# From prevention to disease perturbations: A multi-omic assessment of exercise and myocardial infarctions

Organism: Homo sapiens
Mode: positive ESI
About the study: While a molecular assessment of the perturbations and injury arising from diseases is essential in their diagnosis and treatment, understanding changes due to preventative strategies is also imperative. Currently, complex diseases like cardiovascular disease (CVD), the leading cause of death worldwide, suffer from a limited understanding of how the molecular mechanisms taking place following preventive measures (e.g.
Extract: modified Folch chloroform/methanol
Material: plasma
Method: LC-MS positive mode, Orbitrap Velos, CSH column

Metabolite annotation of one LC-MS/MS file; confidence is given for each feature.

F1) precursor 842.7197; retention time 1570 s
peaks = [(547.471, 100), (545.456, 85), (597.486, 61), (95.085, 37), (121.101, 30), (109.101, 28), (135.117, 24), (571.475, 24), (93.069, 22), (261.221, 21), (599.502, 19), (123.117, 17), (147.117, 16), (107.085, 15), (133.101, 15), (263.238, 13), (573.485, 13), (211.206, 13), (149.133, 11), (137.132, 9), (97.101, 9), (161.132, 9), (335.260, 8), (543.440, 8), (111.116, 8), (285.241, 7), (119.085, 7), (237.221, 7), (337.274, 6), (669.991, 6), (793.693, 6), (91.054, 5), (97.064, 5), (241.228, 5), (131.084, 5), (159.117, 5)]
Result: [M+NH4]+ of TG 50:5, C53H92O6 (rule-based lipid annotation).
Peak assignments: 91.054 C7H7+; 93.069 C7H9+; 95.085 C7H11+; 97.064 C6H9O+; 97.101 C7H13+; 107.085 C8H11+; 109.101 C8H13+; 111.116 C8H15+; 119.085 C9H11+; 121.101 C9H13+; 123.117 C9H15+; 133.101 C10H13+; 135.117 C10H15+; 137.132 C10H17+; 147.117 C11H15+; 149.133 C11H17+; 159.117 C12H15+; 161.132 C12H17+; 211.206 C14H27O+; 237.221 C16H29O+; 261.221 C18H29O+; 263.238 C18H31O+; 337.274 C21H37O3+; 543.440 C35H59O4+; 545.456 C35H61O4+; 547.471 C35H63O4+; 597.486 C39H65O4+; 599.502 C39H67O4+

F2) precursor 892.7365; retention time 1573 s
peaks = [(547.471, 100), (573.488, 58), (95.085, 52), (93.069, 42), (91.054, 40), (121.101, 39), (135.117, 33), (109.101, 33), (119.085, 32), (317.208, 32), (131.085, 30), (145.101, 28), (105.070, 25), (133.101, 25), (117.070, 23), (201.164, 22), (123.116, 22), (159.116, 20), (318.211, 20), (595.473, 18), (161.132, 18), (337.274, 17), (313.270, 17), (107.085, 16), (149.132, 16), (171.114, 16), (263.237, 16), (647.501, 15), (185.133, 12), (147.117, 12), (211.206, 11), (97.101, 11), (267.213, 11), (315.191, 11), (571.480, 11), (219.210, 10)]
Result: Lipid: TG 54:8 (C57H94O6, [M+NH4]+).
Peak assignments: 91.054 C7H7+; 93.069 C7H9+; 95.085 C7H11+; 97.101 C7H13+; 105.070 C8H9+; 107.085 C8H11+; 109.101 C8H13+; 117.070 C9H9+; 119.085 C9H11+; 121.101 C9H13+; 123.116 C9H15+; 131.085 C10H11+; 133.101 C10H13+; 135.117 C10H15+; 145.101 C11H13+; 147.117 C11H15+; 149.132 C11H17+; 159.116 C12H15+; 161.132 C12H17+; 201.164 C15H21+; 211.206 C14H27O+; 219.210 C16H27+; 263.237 C18H31O+; 337.274 C21H37O3+; 547.471 C35H63O4+; 573.488 C37H65O4+; 595.473 C39H63O4+; 647.501 C43H67O4+

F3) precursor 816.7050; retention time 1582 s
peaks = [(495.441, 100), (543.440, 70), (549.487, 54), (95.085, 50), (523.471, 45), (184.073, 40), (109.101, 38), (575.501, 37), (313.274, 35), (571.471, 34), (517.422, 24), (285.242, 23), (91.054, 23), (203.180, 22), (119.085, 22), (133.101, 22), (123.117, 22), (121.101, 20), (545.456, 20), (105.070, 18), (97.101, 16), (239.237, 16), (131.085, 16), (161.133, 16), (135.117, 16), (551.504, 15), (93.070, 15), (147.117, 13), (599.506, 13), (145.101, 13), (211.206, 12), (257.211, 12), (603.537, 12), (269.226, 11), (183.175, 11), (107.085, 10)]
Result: Level 3: TG 48:4 | C51H90O6 | [M+NH4]+. Only the total of carbons and double bonds is known.
Peak assignments: 91.054 C7H7+; 93.070 C7H9+; 95.085 C7H11+; 97.101 C7H13+; 105.070 C8H9+; 107.085 C8H11+; 109.101 C8H13+; 119.085 C9H11+; 121.101 C9H13+; 123.117 C9H15+; 131.085 C10H11+; 133.101 C10H13+; 135.117 C10H15+; 145.101 C11H13+; 147.117 C11H15+; 161.133 C12H17+; 183.175 C12H23O+; 203.180 C15H23+; 211.206 C14H27O+; 239.237 C16H31O+; 257.211 C15H29O3+; 269.226 C20H29+; 285.242 C17H33O3+; 313.274 C19H37O3+; 495.441 C31H59O4+; 523.471 C33H63O4+; 543.440 C35H59O4+; 545.456 C35H61O4+; 549.487 C35H65O4+; 551.504 C35H67O4+; 571.471 C37H63O4+; 575.501 C37H67O4+

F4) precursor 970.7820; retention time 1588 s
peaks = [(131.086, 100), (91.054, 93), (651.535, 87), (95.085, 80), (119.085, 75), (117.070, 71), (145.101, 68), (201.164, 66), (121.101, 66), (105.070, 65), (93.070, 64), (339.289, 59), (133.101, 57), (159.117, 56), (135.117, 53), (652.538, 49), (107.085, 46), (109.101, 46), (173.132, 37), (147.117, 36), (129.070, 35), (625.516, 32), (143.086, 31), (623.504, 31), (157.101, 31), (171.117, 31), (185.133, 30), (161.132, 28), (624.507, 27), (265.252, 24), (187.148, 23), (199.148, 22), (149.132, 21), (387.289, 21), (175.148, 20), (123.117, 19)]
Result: Level 3: TG 60:11 | C63H100O6 | [M+NH4]+. Only the total of carbons and double bonds is known.
Peak assignments: 91.054 C7H7+; 93.070 C7H9+; 95.085 C7H11+; 105.070 C8H9+; 107.085 C8H11+; 109.101 C8H13+; 117.070 C9H9+; 119.085 C9H11+; 121.101 C9H13+; 123.117 C9H15+; 129.070 C10H9+; 131.086 C10H11+; 133.101 C10H13+; 135.117 C10H15+; 143.086 C11H11+; 145.101 C11H13+; 147.117 C11H15+; 149.132 C11H17+; 157.101 C12H13+; 159.117 C12H15+; 161.132 C12H17+; 171.117 C13H15+; 173.132 C13H17+; 175.148 C13H19+; 185.133 C14H17+; 187.148 C14H19+; 199.148 C15H19+; 201.164 C15H21+; 265.252 C18H33O+; 339.289 C21H39O3+; 387.289 C25H39O3+; 623.504 C41H67O4+; 651.535 C43H71O4+

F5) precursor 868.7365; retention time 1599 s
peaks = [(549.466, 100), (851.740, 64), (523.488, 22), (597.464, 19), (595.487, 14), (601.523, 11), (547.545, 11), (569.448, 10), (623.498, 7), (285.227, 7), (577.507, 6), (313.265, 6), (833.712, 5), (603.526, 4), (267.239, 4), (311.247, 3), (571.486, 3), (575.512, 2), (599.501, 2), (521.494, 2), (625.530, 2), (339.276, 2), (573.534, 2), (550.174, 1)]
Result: C55H98NO6+; most likely C55H94O6 as [M+NH4]+. No structure assigned. Likely class: Glycerolipids. Confidence 0.96.
Peak assignments: 523.488 C37H63O+; 547.545 C37H71O2+; 549.466 C38H61O2+

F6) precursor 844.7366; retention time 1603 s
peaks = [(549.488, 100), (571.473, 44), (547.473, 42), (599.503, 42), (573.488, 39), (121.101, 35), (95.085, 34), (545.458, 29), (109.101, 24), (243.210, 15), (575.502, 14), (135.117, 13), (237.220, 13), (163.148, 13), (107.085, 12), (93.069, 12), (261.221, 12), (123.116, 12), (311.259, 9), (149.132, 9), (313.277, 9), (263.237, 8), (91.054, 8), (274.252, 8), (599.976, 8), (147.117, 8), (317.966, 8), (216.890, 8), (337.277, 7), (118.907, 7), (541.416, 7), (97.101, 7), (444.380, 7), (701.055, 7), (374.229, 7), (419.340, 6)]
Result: Level 3: TG 50:4 | C53H94O6 | [M+NH4]+.
Peak assignments: 91.054 C7H7+; 93.069 C7H9+; 95.085 C7H11+; 97.101 C7H13+; 107.085 C8H11+; 109.101 C8H13+; 121.101 C9H13+; 123.116 C9H15+; 135.117 C10H15+; 147.117 C11H15+; 149.132 C11H17+; 163.148 C12H19+; 243.210 C18H27+; 261.221 C18H29O+; 263.237 C18H31O+; 274.252 C19H32N+; 547.473 C35H63O4+; 549.488 C35H65O4+; 571.473 C37H63O4+; 573.488 C37H65O4+; 575.502 C37H67O4+; 599.503 C39H67O4+

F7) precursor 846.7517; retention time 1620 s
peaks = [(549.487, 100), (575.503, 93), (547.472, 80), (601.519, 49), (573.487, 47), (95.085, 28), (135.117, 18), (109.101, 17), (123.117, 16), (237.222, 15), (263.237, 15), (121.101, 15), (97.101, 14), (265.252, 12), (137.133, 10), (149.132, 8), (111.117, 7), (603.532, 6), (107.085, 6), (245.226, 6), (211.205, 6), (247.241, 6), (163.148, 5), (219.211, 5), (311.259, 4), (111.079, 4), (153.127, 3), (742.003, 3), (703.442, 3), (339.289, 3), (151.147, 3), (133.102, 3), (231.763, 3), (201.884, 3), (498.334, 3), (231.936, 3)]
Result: Lipid: TG 50:3 (C53H96O6, [M+NH4]+).
Peak assignments: 95.085 C7H11+; 97.101 C7H13+; 107.085 C8H11+; 109.101 C8H13+; 111.117 C8H15+; 121.101 C9H13+; 123.117 C9H15+; 135.117 C10H15+; 137.133 C10H17+; 149.132 C11H17+; 163.148 C12H19+; 211.205 C14H27O+; 219.211 C16H27+; 237.222 C16H29O+; 245.226 C18H29+; 247.241 C18H31+; 263.237 C18H31O+; 265.252 C18H33O+; 547.472 C35H63O4+; 549.487 C35H65O4+; 573.487 C37H65O4+; 575.503 C37H67O4+; 601.519 C39H69O4+; 603.532 C39H71O4+

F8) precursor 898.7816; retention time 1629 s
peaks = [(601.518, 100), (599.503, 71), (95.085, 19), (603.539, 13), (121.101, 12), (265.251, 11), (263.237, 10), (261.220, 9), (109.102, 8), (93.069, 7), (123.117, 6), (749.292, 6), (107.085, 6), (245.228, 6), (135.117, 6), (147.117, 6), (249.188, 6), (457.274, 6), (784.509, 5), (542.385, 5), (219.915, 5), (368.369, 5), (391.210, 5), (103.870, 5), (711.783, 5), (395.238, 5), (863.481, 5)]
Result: Lipid: TG 54:5 (C57H100O6, [M+NH4]+).
Peak assignments: 93.069 C7H9+; 95.085 C7H11+; 107.085 C8H11+; 109.102 C8H13+; 121.101 C9H13+; 123.117 C9H15+; 135.117 C10H15+; 147.117 C11H15+; 261.220 C18H29O+; 263.237 C18H31O+; 391.210 C22H31O6+; 599.503 C39H67O4+; 601.518 C39H69O4+

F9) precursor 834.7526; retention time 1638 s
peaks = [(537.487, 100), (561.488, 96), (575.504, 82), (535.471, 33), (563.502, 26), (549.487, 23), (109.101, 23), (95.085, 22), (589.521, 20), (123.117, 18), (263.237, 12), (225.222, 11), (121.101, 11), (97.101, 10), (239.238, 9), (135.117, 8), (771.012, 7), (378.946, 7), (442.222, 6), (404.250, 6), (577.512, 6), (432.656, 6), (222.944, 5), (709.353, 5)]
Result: Lipid: TG 49:2 (C52H96O6, [M+NH4]+).
Peak assignments: 95.085 C7H11+; 97.101 C7H13+; 109.101 C8H13+; 121.101 C9H13+; 123.117 C9H15+; 135.117 C10H15+; 225.222 C15H29O+; 263.237 C18H31O+; 535.471 C34H63O4+; 537.487 C34H65O4+; 549.487 C35H65O4+; 561.488 C36H65O4+; 563.502 C36H67O4+; 575.504 C37H67O4+

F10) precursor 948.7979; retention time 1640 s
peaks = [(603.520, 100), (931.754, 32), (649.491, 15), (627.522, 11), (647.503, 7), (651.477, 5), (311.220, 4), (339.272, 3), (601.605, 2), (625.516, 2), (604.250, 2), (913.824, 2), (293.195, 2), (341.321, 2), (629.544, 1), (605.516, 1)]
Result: Ion formula C61H106NO6+; adduct and structure open. Likely class: Glycerolipids. Confidence 1.00.
Peak assignments: 603.520 C38H69NO4+•; 627.522 C40H69NO4+•; 647.503 C43H67O4+

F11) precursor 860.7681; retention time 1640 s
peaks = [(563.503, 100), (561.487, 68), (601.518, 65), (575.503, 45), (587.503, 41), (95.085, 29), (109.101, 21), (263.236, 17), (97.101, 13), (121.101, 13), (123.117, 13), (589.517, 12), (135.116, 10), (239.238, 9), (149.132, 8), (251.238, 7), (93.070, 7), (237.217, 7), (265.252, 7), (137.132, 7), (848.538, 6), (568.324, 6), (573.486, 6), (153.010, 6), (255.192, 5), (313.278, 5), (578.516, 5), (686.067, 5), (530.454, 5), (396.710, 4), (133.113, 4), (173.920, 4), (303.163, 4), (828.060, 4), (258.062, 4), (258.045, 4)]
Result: Level 3: TG 51:3 | C54H98O6 | [M+NH4]+.
Peak assignments: 93.070 C7H9+; 95.085 C7H11+; 97.101 C7H13+; 109.101 C8H13+; 121.101 C9H13+; 123.117 C9H15+; 135.116 C10H15+; 137.132 C10H17+; 149.132 C11H17+; 251.238 C17H31O+; 263.236 C18H31O+; 265.252 C18H33O+; 561.487 C36H65O4+; 563.503 C36H67O4+; 573.486 C37H65O4+; 575.503 C37H67O4+; 587.503 C38H67O4+; 589.517 C38H69O4+; 601.518 C39H69O4+

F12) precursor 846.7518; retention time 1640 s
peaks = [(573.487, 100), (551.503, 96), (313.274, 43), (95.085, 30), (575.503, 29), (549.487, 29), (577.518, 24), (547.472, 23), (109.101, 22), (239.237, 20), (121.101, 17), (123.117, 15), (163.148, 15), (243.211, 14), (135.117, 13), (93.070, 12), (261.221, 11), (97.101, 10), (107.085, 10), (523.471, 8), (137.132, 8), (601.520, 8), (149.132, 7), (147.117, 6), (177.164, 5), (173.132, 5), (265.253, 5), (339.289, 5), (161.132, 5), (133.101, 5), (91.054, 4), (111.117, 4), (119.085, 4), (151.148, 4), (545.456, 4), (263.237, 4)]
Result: Lipid: TG 50:3 (C53H96O6, [M+NH4]+).
Peak assignments: 91.054 C7H7+; 93.070 C7H9+; 95.085 C7H11+; 97.101 C7H13+; 107.085 C8H11+; 109.101 C8H13+; 111.117 C8H15+; 121.101 C9H13+; 123.117 C9H15+; 133.101 C10H13+; 135.117 C10H15+; 137.132 C10H17+; 147.117 C11H15+; 149.132 C11H17+; 161.132 C12H17+; 163.148 C12H19+; 173.132 C13H17+; 177.164 C13H21+; 239.237 C16H31O+; 243.211 C18H27+; 261.221 C18H29O+; 265.253 C18H33O+; 313.274 C19H37O3+; 339.289 C21H39O3+; 523.471 C33H63O4+; 547.472 C35H63O4+; 549.487 C35H65O4+; 551.503 C35H67O4+; 573.487 C37H65O4+; 575.503 C37H67O4+; 577.518 C37H69O4+; 601.520 C39H69O4+

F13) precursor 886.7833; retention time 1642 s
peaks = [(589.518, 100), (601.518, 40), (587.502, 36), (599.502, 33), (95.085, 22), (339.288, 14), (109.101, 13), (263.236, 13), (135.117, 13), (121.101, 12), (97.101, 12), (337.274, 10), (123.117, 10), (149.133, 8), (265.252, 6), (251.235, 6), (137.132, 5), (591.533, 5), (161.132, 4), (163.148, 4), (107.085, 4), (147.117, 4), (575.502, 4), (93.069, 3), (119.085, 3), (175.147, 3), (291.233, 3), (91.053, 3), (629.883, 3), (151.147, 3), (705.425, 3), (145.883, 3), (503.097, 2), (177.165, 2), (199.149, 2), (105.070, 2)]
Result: Lipid: TG 53:4 (C56H100O6, [M+NH4]+).
Peak assignments: 95.085 C7H11+; 97.101 C7H13+; 107.085 C8H11+; 109.101 C8H13+; 121.101 C9H13+; 123.117 C9H15+; 135.117 C10H15+; 137.132 C10H17+; 149.133 C11H17+; 161.132 C12H17+; 163.148 C12H19+; 263.236 C18H31O+; 265.252 C18H33O+; 337.274 C21H37O3+; 339.288 C21H39O3+; 587.502 C38H67O4+; 589.518 C38H69O4+; 591.533 C38H71O4+; 599.502 C39H67O4+; 601.518 C39H69O4+

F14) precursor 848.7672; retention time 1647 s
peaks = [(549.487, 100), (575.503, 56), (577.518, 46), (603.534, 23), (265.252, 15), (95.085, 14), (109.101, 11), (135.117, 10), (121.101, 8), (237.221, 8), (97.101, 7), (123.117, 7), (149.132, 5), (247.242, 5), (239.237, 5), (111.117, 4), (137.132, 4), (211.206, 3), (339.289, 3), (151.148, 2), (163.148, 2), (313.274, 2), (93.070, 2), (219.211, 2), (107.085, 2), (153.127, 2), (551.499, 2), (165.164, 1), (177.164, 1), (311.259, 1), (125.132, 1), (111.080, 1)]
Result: Level 3: TG 50:2 | C53H98O6 | [M+NH4]+.
Peak assignments: 95.085 C7H11+; 97.101 C7H13+; 109.101 C8H13+; 111.117 C8H15+; 121.101 C9H13+; 123.117 C9H15+; 135.117 C10H15+; 149.132 C11H17+; 237.221 C16H29O+; 239.237 C16H31O+; 247.242 C18H31+; 265.252 C18H33O+; 549.487 C35H65O4+; 575.503 C37H67O4+; 577.518 C37H69O4+; 603.534 C39H71O4+

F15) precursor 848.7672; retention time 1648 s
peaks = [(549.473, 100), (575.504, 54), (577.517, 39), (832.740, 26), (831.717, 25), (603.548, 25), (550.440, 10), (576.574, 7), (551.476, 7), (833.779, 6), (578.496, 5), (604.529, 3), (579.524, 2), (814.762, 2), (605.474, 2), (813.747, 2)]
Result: Ion formula C53H102NO6+; adduct and structure open. Confidence 1.00.
Peak assignments: 549.473 C34H63NO4+•; 575.504 C37H67O4+; 577.517 C37H69O4+; 832.740 C52H98NO6+ (loss of CH4)

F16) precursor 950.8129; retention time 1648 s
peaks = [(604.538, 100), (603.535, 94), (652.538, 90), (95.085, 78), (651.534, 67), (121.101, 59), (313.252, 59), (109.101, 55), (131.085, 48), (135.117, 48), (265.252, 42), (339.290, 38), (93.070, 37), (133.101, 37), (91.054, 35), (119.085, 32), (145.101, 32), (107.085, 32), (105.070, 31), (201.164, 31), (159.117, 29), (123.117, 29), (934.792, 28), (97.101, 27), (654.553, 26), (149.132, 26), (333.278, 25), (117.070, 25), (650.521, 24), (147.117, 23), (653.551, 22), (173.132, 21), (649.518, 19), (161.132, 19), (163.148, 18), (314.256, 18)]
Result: Lipid: TG 58:7 (C61H104O6, [M+NH4]+). Sum composition; the individual chains are not resolved.
Peak assignments: 91.054 C7H7+; 93.070 C7H9+; 95.085 C7H11+; 97.101 C7H13+; 105.070 C8H9+; 107.085 C8H11+; 109.101 C8H13+; 117.070 C9H9+; 119.085 C9H11+; 121.101 C9H13+; 123.117 C9H15+; 131.085 C10H11+; 133.101 C10H13+; 135.117 C10H15+; 145.101 C11H13+; 147.117 C11H15+; 149.132 C11H17+; 159.117 C12H15+; 161.132 C12H17+; 163.148 C12H19+; 173.132 C13H17+; 201.164 C15H21+; 265.252 C18H33O+; 313.252 C22H33O+; 333.278 C22H37O2+; 339.290 C21H39O3+; 603.535 C39H71O4+; 649.518 C43H69O4+; 651.534 C43H71O4+; 653.551 C43H73O4+

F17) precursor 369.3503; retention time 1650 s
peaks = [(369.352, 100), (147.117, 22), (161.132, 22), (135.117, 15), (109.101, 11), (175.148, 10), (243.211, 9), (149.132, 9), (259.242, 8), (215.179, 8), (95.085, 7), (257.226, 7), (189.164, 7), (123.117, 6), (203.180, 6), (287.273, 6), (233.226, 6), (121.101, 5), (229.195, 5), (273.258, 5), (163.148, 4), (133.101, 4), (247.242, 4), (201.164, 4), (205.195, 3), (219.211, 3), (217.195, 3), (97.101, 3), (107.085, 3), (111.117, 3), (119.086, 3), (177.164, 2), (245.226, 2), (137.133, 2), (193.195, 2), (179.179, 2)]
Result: Ion formula C27H45+; adduct and structure open. Likely class: Steroids and steroid derivatives. Confidence 1.00.
Peak assignments: 95.085 C7H11+; 97.101 C7H13+; 107.085 C8H11+; 109.101 C8H13+; 111.117 C8H15+; 119.086 C9H11+; 121.101 C9H13+; 123.117 C9H15+; 133.101 C10H13+; 135.117 C10H15+; 137.133 C10H17+; 147.117 C11H15+; 149.132 C11H17+; 161.132 C12H17+; 163.148 C12H19+; 175.148 C13H19+ (loss of C14H26); 177.164 C13H21+ (loss of C14H24); 179.179 C13H23+ (loss of C14H22); 189.164 C14H21+ (loss of C13H24); 193.195 C14H25+ (loss of C13H20); 201.164 C15H21+ (loss of C12H24); 203.180 C15H23+ (loss of C12H22); 205.195 C15H25+ (loss of C12H20); 215.179 C16H23+ (loss of C11H22); 217.195 C16H25+ (loss of C11H20); 219.211 C16H27+ (loss of C11H18); 229.195 C17H25+ (loss of C10H20); 233.226 C17H29+ (loss of C10H16); 243.211 C18H27+ (loss of C9H18); 245.226 C18H29+ (loss of C9H16); 247.242 C18H31+ (loss of C9H14); 257.226 C19H29+ (loss of C8H16); 259.242 C19H31+ (loss of C8H14); 273.258 C20H33+ (loss of C7H12); 287.273 C21H35+ (loss of C6H10); 369.352 precursor

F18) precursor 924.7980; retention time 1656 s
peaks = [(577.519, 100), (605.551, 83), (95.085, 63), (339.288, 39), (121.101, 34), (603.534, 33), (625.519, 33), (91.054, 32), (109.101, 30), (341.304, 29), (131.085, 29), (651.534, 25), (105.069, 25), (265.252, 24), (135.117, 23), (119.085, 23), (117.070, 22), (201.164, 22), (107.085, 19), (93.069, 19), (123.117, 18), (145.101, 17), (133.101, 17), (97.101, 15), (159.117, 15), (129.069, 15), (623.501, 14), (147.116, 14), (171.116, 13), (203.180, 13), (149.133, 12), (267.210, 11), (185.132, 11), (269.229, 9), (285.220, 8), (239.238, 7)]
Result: Level 3: TG 56:6 | C59H102O6 | [M+NH4]+. Only the total of carbons and double bonds is known.
Peak assignments: 91.054 C7H7+; 93.069 C7H9+; 95.085 C7H11+; 97.101 C7H13+; 105.069 C8H9+; 107.085 C8H11+; 109.101 C8H13+; 117.070 C9H9+; 119.085 C9H11+; 121.101 C9H13+; 123.117 C9H15+; 129.069 C10H9+; 131.085 C10H11+; 133.101 C10H13+; 135.117 C10H15+; 145.101 C11H13+; 147.116 C11H15+; 149.133 C11H17+; 159.117 C12H15+; 185.132 C14H17+; 201.164 C15H21+; 203.180 C15H23+; 265.252 C18H33O+; 267.210 C20H27+; 339.288 C21H39O3+; 341.304 C21H41O3+; 577.519 C37H69O4+; 603.534 C39H71O4+; 605.551 C39H73O4+; 623.501 C41H67O4+; 625.519 C41H69O4+; 651.534 C43H71O4+
